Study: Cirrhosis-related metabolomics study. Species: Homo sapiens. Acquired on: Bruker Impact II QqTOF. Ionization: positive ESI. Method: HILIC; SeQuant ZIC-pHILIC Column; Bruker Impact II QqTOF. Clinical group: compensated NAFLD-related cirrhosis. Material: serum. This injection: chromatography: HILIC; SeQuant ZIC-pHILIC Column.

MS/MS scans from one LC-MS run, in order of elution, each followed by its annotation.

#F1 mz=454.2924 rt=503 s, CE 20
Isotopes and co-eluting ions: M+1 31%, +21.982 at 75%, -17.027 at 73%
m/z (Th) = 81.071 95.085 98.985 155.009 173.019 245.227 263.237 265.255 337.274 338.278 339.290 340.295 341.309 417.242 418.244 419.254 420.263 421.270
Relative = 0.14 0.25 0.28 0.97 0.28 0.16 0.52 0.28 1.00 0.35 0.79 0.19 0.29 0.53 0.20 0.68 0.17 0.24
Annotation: Composition C21H45NO7P+; not identified further. Likely class: Glycerophospholipids. Estimated probability 0.90.
Peak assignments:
m/z 81.071 C6H9+
m/z 95.085 C7H11+
m/z 98.985 H4O4P+
m/z 155.009 C3H8O5P+
m/z 173.019 C3H10O6P+
m/z 245.227 C18H29+
m/z 263.237 C18H31O+
m/z 265.255 C18H33O+
m/z 419.254 C21H40O6P+

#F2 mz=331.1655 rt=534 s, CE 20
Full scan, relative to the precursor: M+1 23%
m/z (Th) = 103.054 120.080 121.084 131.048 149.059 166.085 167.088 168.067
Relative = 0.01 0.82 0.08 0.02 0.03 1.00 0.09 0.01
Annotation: Composition C18H23N2O4+; not identified further. Estimated probability 1.00.
Peak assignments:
m/z 120.080 C8H10N+
m/z 166.085 C9H12NO2+

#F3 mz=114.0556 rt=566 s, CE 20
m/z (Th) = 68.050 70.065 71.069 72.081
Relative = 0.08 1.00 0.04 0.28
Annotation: Ion C5H8NO2+, likely [M+H]+ of C5H7NO2; structure open. Estimated probability 0.94.
Ranked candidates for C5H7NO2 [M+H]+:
3,4-Dihydro-2H-pyrrole-5-carboxylic acid, O=C(O)C1=NCCC1 0.24
6-oxa-1-azabicyclo[3.2.0]heptan-7-one, O=C1OC2CCCN12 0.05
other 0.71
Peak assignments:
m/z 68.050 C4H6N+
m/z 70.065 C4H8N+

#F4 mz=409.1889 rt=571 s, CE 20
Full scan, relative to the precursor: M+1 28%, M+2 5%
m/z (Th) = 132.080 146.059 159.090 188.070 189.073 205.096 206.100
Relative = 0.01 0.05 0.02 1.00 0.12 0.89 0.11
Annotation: Composition C22H25N4O4+; not identified further. Likely class: Indoles and derivatives. Estimated probability 0.99.
Peak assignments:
m/z 146.059 C9H8NO+
m/z 188.070 C11H10NO2+
m/z 205.096 C11H13N2O2+

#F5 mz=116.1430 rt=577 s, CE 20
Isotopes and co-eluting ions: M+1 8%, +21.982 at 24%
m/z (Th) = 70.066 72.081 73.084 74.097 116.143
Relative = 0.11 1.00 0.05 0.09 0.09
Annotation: Composition C7H18N+; not identified further. Likely class: Organonitrogen compounds. Estimated probability 0.99.
Peak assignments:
m/z 72.081 C4H10N+
m/z 74.097 C4H12N+
m/z 116.143 C7H18N+ precursor

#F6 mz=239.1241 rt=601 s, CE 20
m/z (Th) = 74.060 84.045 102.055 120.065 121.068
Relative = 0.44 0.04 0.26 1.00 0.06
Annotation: Composition C8H19N2O6+; not identified further. Likely class: Carboxylic acids and derivatives. Estimated probability 0.99.
Peak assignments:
m/z 74.060 C3H8NO+
m/z 102.055 C4H8NO2+
m/z 120.065 C4H10NO3+

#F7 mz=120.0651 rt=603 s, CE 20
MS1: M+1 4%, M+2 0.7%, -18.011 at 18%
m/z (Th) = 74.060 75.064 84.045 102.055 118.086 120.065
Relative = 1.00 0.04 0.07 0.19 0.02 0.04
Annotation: Composition C4H10NO3+; not identified further. Likely class: Carboxylic acids and derivatives. May be an in-source fragment. Estimated probability 1.00.
Peak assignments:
m/z 74.060 C3H8NO+
m/z 84.045 C4H6NO+
m/z 102.055 C4H8NO2+
m/z 120.065 C4H10NO3+ precursor

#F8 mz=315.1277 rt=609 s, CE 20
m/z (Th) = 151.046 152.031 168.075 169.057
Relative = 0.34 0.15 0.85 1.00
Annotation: Composition C10H20N4NaO6+; not identified further. Estimated probability 0.96.

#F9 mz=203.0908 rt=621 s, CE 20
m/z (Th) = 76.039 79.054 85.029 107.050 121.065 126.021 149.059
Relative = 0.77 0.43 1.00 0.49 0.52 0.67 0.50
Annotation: Composition C9H15O5+; not identified further. This ion alone may not settle the call. Estimated probability 0.96.
Peak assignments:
m/z 79.054 C6H7+
m/z 85.029 C4H5O2+
m/z 107.050 C7H7O+
m/z 121.065 C8H9O+
m/z 149.059 C9H9O2+

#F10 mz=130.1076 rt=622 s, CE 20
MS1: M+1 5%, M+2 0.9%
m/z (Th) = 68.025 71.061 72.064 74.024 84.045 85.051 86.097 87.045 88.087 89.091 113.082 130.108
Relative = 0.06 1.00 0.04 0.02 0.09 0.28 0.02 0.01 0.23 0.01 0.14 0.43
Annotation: Ion C4H12N5+, likely [M+H]+ of C4H11N5; structure open. Likely class: Organonitrogen compounds. Estimated probability 0.99.
Peak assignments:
m/z 71.061 C3H7N2+
m/z 88.087 C3H10N3+
m/z 113.082 C4H9N4+
m/z 130.108 C4H12N5+ precursor

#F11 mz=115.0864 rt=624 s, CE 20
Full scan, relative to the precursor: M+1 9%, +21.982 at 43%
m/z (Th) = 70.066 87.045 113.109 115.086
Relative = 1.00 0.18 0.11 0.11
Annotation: Composition C5H11N2O+; not identified further. May be an in-source fragment. Estimated probability 1.00.
Peak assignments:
m/z 70.066 C4H8N+
m/z 115.086 C5H11N2O+ precursor

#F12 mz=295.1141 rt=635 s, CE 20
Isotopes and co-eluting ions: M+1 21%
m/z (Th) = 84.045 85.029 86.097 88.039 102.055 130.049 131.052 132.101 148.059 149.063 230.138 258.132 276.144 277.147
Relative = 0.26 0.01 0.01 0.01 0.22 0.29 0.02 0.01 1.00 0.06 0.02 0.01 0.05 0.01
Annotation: Composition C10H19N2O8+; not identified further. Likely class: Carboxylic acids and derivatives. Estimated probability 1.00.
Peak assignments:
m/z 84.045 C4H6NO+
m/z 102.055 C4H8NO2+
m/z 130.049 C5H8NO3+
m/z 148.059 C5H10NO4+

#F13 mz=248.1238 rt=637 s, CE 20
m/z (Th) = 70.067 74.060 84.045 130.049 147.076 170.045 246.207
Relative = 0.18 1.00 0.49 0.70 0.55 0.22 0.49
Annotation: Ion C9H18N3O5+, likely [M+H]+ of C9H17N3O5; structure open. Likely class: Carboxylic acids and derivatives. Estimated probability 0.98.
Ranked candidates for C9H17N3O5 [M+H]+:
H-thr-gln-oh, CC(O)C(N)C(=O)NC(CCC(N)=O)C(=O)O 0.42
other 0.58
Peak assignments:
m/z 70.067 C4H8N+
m/z 74.060 C3H8NO+
m/z 84.045 C4H6NO+
m/z 130.049 C5H8NO3+
m/z 147.076 C5H11N2O3+
m/z 170.045 C7H8NO4+

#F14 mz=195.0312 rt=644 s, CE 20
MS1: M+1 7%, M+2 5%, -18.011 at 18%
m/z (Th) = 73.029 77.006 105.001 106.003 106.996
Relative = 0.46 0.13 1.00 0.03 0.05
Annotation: Ion C6H11O5S+, likely [M+H]+ of C6H10O5S; structure open. Estimated probability 0.97.
Ranked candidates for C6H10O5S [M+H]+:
3-(2-carboxyethylsulfinyl)propanoic acid, O=C(O)CCS(=O)CCC(=O)O 0.41
other 0.59
Peak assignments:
m/z 73.029 C3H5O2+
m/z 77.006 C2H5OS+
m/z 105.001 C3H5O2S+

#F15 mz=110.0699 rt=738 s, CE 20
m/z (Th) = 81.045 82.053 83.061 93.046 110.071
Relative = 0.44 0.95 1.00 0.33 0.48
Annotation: Ion C5H8N3+, likely [M+H]+ of C5H7N3; structure open. Estimated probability 0.97.
Peak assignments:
m/z 81.045 C4H5N2+
m/z 83.061 C4H7N2+
m/z 93.046 C5H5N2+
m/z 110.071 C5H8N3+ precursor

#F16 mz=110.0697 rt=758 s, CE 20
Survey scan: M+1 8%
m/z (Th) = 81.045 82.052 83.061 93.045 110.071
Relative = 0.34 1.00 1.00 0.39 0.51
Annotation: Ion C5H8N3+, likely [M+H]+ of C5H7N3; structure open. Estimated probability 0.97.
Peak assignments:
m/z 81.045 C4H5N2+
m/z 83.061 C4H7N2+
m/z 93.045 C5H5N2+
m/z 110.071 C5H8N3+ precursor

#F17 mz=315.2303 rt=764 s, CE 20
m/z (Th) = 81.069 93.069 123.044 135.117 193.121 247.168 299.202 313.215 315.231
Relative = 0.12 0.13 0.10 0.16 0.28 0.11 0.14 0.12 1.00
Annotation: Ion C21H31O2+, likely [M+H]+ of C21H30O2; structure open. Estimated probability 0.90.
Ranked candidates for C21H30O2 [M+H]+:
delta9-Tetrahydrocannabinol, CCCCCc1cc(O)c2c(c1)OC(C)(C)C1CCC(C)=CC21 0.30
Cannabidiol, C=C(C)C1CCC(C)=CC1c1c(O)cc(CCCCC)cc1O 0.18
Abnormal cannabidiol, C=C(C)C1CCC(C)=CC1c1c(O)cc(O)cc1CCCCC 0.05
CCCCCc1cc(O)c2c(c1)OC1(C)CC=C(C(C)C)C2C1 0.05
other 0.42
Peak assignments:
m/z 81.069 C6H9+
m/z 93.069 C7H9+
m/z 123.044 C7H7O2+
m/z 135.117 C10H15+
m/z 193.121 C12H17O2+
m/z 247.168 C16H23O2+
m/z 299.202 C20H27O2+
m/z 315.231 C21H31O2+ precursor

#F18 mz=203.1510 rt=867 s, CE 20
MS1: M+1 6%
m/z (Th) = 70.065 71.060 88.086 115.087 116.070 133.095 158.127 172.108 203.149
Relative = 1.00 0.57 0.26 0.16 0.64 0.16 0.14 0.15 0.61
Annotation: Composition C8H19N4O2+; not identified further. Likely class: Carboxylic acids and derivatives. Estimated probability 0.92.
Ranked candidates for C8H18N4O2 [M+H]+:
Symmetric dimethylarginine, CN=C(NC)NCCCC(N)C(=O)O 0.16
N,N-dimethylarginine, [H]N=C(NCCCC(N)C(=O)O)N(C)C 0.04
other 0.80
Peak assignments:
m/z 70.065 C4H8N+
m/z 71.060 C3H7N2+
m/z 88.086 C3H10N3+
m/z 115.087 C5H11N2O+
m/z 116.070 C5H10NO2+
m/z 172.108 C7H14N3O2+
m/z 203.149 C8H19N4O2+ precursor

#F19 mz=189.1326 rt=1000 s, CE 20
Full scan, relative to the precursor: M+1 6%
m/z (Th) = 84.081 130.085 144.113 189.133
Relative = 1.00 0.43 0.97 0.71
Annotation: Composition C7H17N4O2+; not identified further. Likely class: Carboxylic acids and derivatives. Estimated probability 1.00.
Peak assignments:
m/z 84.081 C5H10N+
m/z 130.085 C6H12NO2+
m/z 144.113 C6H14N3O+
m/z 189.133 C7H17N4O2+ precursor

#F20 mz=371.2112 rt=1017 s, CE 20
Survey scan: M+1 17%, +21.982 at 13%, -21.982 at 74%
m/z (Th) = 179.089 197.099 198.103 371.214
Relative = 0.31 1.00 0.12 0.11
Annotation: Composition C12H28N8NaO4+; not identified further. Likely class: Carboxylic acids and derivatives. Estimated probability 0.98.
